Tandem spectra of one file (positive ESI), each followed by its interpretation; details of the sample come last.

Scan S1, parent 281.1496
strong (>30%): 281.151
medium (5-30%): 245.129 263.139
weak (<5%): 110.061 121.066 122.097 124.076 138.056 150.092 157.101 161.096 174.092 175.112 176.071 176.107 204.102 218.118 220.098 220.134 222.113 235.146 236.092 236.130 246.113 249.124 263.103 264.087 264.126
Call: Composition C14H21N2O4+; not identified further. (p = 0.99). Retention time: 1.9 min.
Chance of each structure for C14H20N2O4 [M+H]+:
- 15% NCCCC(NC(Cc1ccccc1)C(=O)O)C(=O)O
- 9% 2,5-bis(propylamino)terephthalic acid, CCCNc1cc(C(=O)O)c(NCCC)cc1C(=O)O
- 76% other
Assigned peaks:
- 110.061: C6H8NO+
- 121.066: C8H9O+
- 122.097: C8H12N+
- 124.076: C7H10NO+
- 138.056: C7H8NO2+
- 150.092: C9H12NO+
- 157.101: C12H13+
- 161.096: C11H13O+
- 174.092: C11H12NO+
- 175.112: C12H15O+
- 176.071: C10H10NO2+
- 176.107: C11H14NO+
- 204.102: C12H14NO2+
- 218.118: C13H16NO2+
- 220.098: C12H14NO3+
- 220.134: C13H18NO2+
- 222.113: C12H16NO3+
- 235.146: C13H19N2O2+
- 236.092: C12H14NO4+
- 236.130: C13H18NO3+
- 245.129: C14H17N2O2+
- 246.113: C14H16NO3+
- 249.124: C13H17N2O3+
- 263.139: C14H19N2O3+
- 281.151: C14H21N2O4+ (precursor)

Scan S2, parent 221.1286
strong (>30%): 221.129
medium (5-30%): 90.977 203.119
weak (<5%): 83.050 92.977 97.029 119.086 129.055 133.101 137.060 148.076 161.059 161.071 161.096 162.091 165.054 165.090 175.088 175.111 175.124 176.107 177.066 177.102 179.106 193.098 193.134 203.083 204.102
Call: Composition C12H17N2O2+; not identified further. (p = 0.94). Retention time: 1.9 min.
Assigned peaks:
- 83.050: C5H7O+
- 97.029: C5H5O2+
- 119.086: C9H11+
- 133.101: C10H13+
- 137.060: C8H9O2+
- 148.076: C9H10NO+
- 161.059: C10H9O2+
- 161.071: C9H9N2O+
- 161.096: C11H13O+
- 162.091: C10H12NO+
- 175.088: C10H11N2O+
- 175.124: C11H15N2+
- 176.107: C11H14NO+
- 177.066: C9H9N2O2+
- 177.102: C10H13N2O+
- 193.098: C10H13N2O2+
- 193.134: C11H17N2O+
- 203.119: C12H15N2O+
- 204.102: C12H14NO2+
- 221.129: C12H17N2O2+ (precursor)

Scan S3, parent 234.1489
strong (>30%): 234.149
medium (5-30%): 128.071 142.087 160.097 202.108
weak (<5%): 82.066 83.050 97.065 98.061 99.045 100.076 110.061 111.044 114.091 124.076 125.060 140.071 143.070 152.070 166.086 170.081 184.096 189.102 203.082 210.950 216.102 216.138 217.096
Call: Composition C14H20NO2+; not identified further. (p = 1.00). Retention time: 1.9 min.
Assigned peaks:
- 82.066: C5H8N+
- 83.050: C5H7O+
- 97.065: C6H9O+
- 98.061: C5H8NO+
- 99.045: C5H7O2+
- 100.076: C5H10NO+
- 110.061: C6H8NO+
- 111.044: C6H7O2+
- 114.091: C6H12NO+
- 124.076: C7H10NO+
- 125.060: C7H9O2+
- 128.071: C6H10NO2+
- 140.071: C7H10NO2+
- 142.087: C7H12NO2+
- 152.070: C8H10NO2+
- 166.086: C9H12NO2+
- 216.138: C14H18NO+
- 234.149: C14H20NO2+ (precursor)

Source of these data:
Source given for the study: environmental samples
MS platform: Q Exactive
Setting: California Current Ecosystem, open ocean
Extract: solid-phase extraction, PPL cartridge
Material: seawater dissolved organic matter
Title: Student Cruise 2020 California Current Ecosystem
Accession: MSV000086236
